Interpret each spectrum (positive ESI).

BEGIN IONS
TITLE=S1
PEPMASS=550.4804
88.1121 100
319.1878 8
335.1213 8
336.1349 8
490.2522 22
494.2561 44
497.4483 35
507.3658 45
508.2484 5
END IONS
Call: Not annotated. tR 5.1 min.

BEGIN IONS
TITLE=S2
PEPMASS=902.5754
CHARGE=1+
339.2889 5 C21H39O3+
625.5192 100
885.5469 17 C47H82O13P+
902.5735 24 C47H85NO13P+ (precursor)
END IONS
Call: C47H85NO13P+; most likely C47H81O13P as [M+NH4]+. No structure assigned. Class: Glycerophospholipids. tR 5.4 min.

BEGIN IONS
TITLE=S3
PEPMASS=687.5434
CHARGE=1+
184.0732 39 C5H15NO4P+
627.3186 24
645.3293 16
687.5408 100 C38H76N2O6P+ (precursor)
END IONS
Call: [M+H]+ of SM 33:2;O2, C38H75N2O6P (rule-based lipid annotation). tR 5.0 min.

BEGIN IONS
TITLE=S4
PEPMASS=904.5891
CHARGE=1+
341.3055 5 C21H41O3+
627.5335 100 C41H71O4+
887.5617 16 C47H84O13P+
904.5874 18 C47H87NO13P+ (precursor)
END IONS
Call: C47H87NO13P+; most likely C47H83O13P as [M+NH4]+. No structure assigned. tR 6.0 min.

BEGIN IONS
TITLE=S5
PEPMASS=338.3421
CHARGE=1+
55.0568 4
57.0728 3
69.0719 5
71.0864 2 C5H11+
81.0706 3 C6H9+
83.0867 5
95.0865 3 C7H11+
97.1019 4 C7H13+
109.1012 2 C8H13+
111.1176 2 C8H15+
114.0907 2 C6H12NO+
121.1011 5 C9H13+
123.1170 2 C9H15+
125.0962 2 C8H13O+
128.1068 2 C7H14NO+
135.1165 5 C10H15+
139.1113 2 C9H15O+
149.1321 5 C11H17+
163.1472 3 C12H19+
177.1634 2 C13H21+
212.1998 2 C13H26NO+
240.2300 2
254.2480 3 C16H32NO+
268.2641 3
282.2784 2
303.3045 21 C22H39+
321.3148 34 C22H41O+
338.3411 100 C22H44NO+ (precursor)
END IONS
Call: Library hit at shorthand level: FA 22:1 amide | C22H43NO | [M+H]+. The chain is known only by its carbons and double bonds. tR 4.5 min.

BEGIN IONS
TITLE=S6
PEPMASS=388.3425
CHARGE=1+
101.0605 11 C5H9O2+
111.0439 16 C6H7O2+
129.0543 65 C6H9O3+
147.0647 19 C6H11O4+
241.1797 20
259.1898 23 C14H27O4+
371.3145 100 C22H43O4+
388.3464 10 C22H46NO4+ (precursor)
END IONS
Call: The ion is C22H46NO4+. Class: Fatty Acyls. tR 4.3 min.

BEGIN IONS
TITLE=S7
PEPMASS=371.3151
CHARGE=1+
55.0560 6
57.0723 7
59.0625 6
71.0873 6
83.0488 6 C5H7O+
101.0602 23 C5H9O2+
111.0437 25 C6H7O2+
129.0544 100 C6H9O3+
147.0650 29 C6H11O4+
241.1800 24 C14H25O3+ (piece *C(=O)CCCCC(=O)OCC(CC)CCCC)
259.1923 28
268.2667 4
268.9826 5
371.3169 80 C22H43O4+ (precursor)
END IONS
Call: [M+H]+ of Di(2-ethylhexyl) adipate (C22H42O4); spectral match. C(OC(=O)CCCCC(=O)OCC(CC)CCCC)C(CC)CCCC May be an in-source fragment of S6. tR 4.3 min.

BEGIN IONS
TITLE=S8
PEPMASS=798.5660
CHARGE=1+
149.0226 4 C8H5O3+
184.0731 23 C5H15NO4P+
391.2838 21 C24H39O4+
780.5526 100 C44H79NO8P+
798.5640 54 C44H81NO9P+ (precursor)
END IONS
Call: C44H81NO9P+; most likely C44H80NO9P as [M+H]+. No structure assigned. tR 4.6 min.

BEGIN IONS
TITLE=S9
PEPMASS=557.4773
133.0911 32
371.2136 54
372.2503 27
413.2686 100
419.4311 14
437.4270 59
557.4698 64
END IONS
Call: Unassigned. tR 4.1 min.

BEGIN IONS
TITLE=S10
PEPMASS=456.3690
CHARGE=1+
127.0752 4 C7H11O2+
277.2521 4 C19H33O+
289.2885 4 C21H37+
315.3025 14
317.3218 7 C23H41+
333.3136 30 C23H41O+
335.3311 5 C23H43O+
351.3260 48 C23H43O2+
361.3097 15 C24H41O2+
377.3403 5 C25H45O2+
379.3247 6
395.3493 10
396.2959 6
415.2718 5
421.3335 9 C26H45O4+
439.3399 100 C26H47O5+
456.3648 39 C26H50NO5+ (precursor)
END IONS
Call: The ion is C26H50NO5+. tR 4.1 min.

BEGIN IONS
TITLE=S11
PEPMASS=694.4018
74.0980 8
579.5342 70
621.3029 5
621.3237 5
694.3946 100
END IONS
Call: No confident match or formula. tR 4.7 min.

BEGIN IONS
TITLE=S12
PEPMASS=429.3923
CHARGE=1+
67.0567 10
109.1019 87 C8H13+
127.1108 16 C8H15O+
383.3365 5
393.3746 61 C26H49O2+
411.3834 100 C26H51O3+
429.3938 4 C26H53O4+ (precursor)
END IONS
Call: C26H53O4+; most likely C26H52O4 as [M+H]+. No structure assigned. tR 4.6 min.

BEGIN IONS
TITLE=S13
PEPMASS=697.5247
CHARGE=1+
514.4589 25
638.4505 38 C34H66NNaO6P+
697.5244 100 C37H75N2NaO6P+ (precursor)
END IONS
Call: Lipid SM 32:1;O2 (C37H75N2O6P, [M+Na]+); chains and positions are not fixed. tR 5.1 min.

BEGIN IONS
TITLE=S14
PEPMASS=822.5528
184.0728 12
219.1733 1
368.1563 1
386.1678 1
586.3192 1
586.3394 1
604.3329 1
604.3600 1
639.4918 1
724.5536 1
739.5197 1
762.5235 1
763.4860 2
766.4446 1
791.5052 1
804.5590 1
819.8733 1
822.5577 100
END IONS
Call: Not annotated. tR 5.4 min.

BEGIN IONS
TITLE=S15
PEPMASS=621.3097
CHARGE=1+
215.1426 2 C15H19O+
223.0520 8 C11H12O3P+
271.2058 6 C19H27O+
279.1145 9 C15H20O3P+
335.1768 9
397.0599 3 C17H19O7P2+
433.1542 4 C19H31O7P2+
453.1227 13 C21H27O7P2+
509.1851 41 C25H35O7P2+
565.2477 27 C29H43O7P2+
621.3091 100 C33H51O7P2+ (precursor)
END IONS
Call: C33H51O7P2+; most likely C33H50O7P2 as [M+H]+. No structure assigned. tR 4.7 min.
Chance of each structure for C33H50O7P2 [M+H]+: CC(C)(C)c1ccc(OP2OCC3(CO2)COP(=O)(Oc2ccc(C(C)(C)C)cc2C(C)(C)C)OC3)c(C(C)(C)C)c1 (0.30) | CC(C)(C)c1ccc(OP2(=O)OCC3(CO2)COP(=O)(c2ccc(C(C)(C)C)cc2C(C)(C)C)OC3)c(C(C)(C)C)c1 (in silico) (0.04) | something else (0.66)

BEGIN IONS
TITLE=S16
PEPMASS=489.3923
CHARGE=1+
131.0871 5
137.0959 4 C9H13O+
149.0958 3 C10H13O+
165.0905 4 C10H13O2+
177.0900 16 C11H13O2+
191.1414 4
233.1548 4 C15H21O2+
303.2335 4 C20H31O2+
401.3788 7 C28H49O+
411.3540 5
429.3727 72 C29H49O2+
489.3938 100 C31H53O4+ (precursor)
END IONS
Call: The ion is C31H53O4+. tR 5.8 min.

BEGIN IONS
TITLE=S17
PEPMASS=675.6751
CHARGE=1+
184.0738 7
321.3148 9 C22H41O+
338.3414 100 C22H44NO+
675.6771 43 C44H87N2O2+ (precursor)
END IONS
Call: The ion is C44H87N2O2+. tR 4.7 min.

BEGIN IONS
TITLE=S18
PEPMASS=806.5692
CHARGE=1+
124.9999 2 C2H6O4P+
184.0731 26 C5H15NO4P+
184.8500 1
184.9623 2
496.3381 2 C24H51NO7P+
803.9793 8
806.5644 100 C46H81NO8P+ (precursor)
END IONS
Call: Level 3: PC 38:6 | C46H80NO8P | [M+H]+. tR 6.1 min.

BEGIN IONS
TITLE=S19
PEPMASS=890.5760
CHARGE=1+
219.1744 5 C15H23O+
613.5179 100 C40H69O4+
846.4416 7
873.4595 5
873.5500 21 C46H82O13P+
890.5712 18 C46H85NO13P+ (precursor)
END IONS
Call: Level 3: PI 37:4 | C46H81O13P | [M+NH4]+. tR 5.7 min.

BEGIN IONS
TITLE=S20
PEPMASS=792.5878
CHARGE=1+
184.0729 38 C5H15NO4P+
758.5668 52
759.5685 43
760.5710 2
782.5652 4
783.5667 6
784.5762 6
785.5809 3
792.5862 100 C46H83NO7P+ (precursor)
END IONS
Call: Lipid: PC O-38:6 (C46H82NO7P, [M+H]+). tR 6.3 min.

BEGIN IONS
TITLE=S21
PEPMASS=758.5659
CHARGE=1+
86.0981 2
125.0001 4 C2H6O4P+
184.0733 37 C5H15NO4P+
184.8504 2
184.9623 3
185.0683 3
185.1684 2
496.3381 3 C24H51NO7P+
502.3277 2 C26H49NO6P+
756.1351 10
758.5638 100 C42H81NO8P+ (precursor)
END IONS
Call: phosphatidylcholine; PC 34:2; C42H80NO8P; [M+H]+. tR 6.4 min.

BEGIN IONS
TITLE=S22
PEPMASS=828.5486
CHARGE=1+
184.0725 3
645.4843 11
769.4774 12 C43H71NaO8P+
770.5632 2
782.5610 1
783.5654 1
810.6030 2
825.9111 1
828.5507 100 C46H80NNaO8P+ (precursor)
END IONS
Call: C46H80NNaO8P+; most likely C46H80NO8P as [M+Na]+. No structure assigned. tR 6.0 min.

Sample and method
Run type: pooled QC
Method: reversed phase LC-QTOF
Project: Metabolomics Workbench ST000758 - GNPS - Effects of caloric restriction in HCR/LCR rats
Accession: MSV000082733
